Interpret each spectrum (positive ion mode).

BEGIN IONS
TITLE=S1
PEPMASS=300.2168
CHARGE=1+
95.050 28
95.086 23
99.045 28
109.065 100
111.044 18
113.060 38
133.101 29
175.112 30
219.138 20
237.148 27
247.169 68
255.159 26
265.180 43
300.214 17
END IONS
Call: Ion C16H30NO4+, likely [M+NH4]+ of C16H26O4; structure open. Confidence 0.94. Observed at 7.2 min.
Fragment ions: 95.050 = C6H7O+ | 95.086 = C7H11+ | 99.045 = C5H7O2+ | 109.065 = C7H9O+ | 111.044 = C6H7O2+ | 113.060 = C6H9O2+ | 133.101 = C10H13+ | 219.138 = C14H19O2+ | 237.148 = C14H21O3+ | 255.159 = C14H23O4+ | 265.180 = C16H25O3+

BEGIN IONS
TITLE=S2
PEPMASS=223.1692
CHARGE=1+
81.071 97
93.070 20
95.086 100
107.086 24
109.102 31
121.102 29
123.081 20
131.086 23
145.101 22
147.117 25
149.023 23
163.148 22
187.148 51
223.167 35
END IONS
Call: The ion is C14H23O2+. Confidence 1.00. Observed at 7.3 min.
Fragment ions: 81.071 = C6H9+ | 93.070 = C7H9+ | 95.086 = C7H11+ | 107.086 = C8H11+ | 109.102 = C8H13+ | 123.081 = C8H11O+ | 145.101 = C11H13+ | 147.117 = C11H15+ | 163.148 = C12H19+ | 187.148 = C14H19+ | 223.167 = C14H23O2+ precursor

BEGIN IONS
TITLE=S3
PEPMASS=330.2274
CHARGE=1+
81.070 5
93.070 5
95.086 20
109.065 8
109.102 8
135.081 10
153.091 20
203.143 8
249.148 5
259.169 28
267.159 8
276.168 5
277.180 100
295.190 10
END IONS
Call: Ion C17H32NO5+, likely [M+NH4]+ of C17H28O5; structure open. Confidence 0.99. Observed at 7.3 min.
Fragment ions: 81.070 = C6H9+ | 93.070 = C7H9+ | 95.086 = C7H11+ | 109.065 = C7H9O+ | 109.102 = C8H13+ | 135.081 = C9H11O+ | 153.091 = C9H13O2+ | 203.143 = C14H19O+ | 249.148 = C15H21O3+ | 259.169 = C17H23O2+ | 277.180 = C17H25O3+ | 295.190 = C17H27O4+

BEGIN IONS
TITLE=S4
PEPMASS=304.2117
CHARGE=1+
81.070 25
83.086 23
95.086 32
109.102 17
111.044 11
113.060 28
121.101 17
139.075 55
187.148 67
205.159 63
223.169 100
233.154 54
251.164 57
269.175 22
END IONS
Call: The ion is C15H30NO5+. Confidence 1.00. Observed at 7.3 min.
Fragment ions: 81.070 = C6H9+ | 83.086 = C6H11+ | 95.086 = C7H11+ | 109.102 = C8H13+ | 111.044 = C6H7O2+ | 113.060 = C6H9O2+ | 139.075 = C8H11O2+ | 187.148 = C14H19+ | 205.159 = C14H21O+ | 223.169 = C14H23O2+ | 233.154 = C15H21O2+ | 251.164 = C15H23O3+ | 269.175 = C15H25O4+

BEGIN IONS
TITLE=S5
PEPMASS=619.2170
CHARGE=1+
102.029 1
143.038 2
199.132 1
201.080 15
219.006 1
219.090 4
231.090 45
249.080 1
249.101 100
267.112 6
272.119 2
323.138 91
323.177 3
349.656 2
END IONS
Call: No annotation. Observed at 7.2 min.

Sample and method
Acquired on: Q Exactive
Run type: blank
Project: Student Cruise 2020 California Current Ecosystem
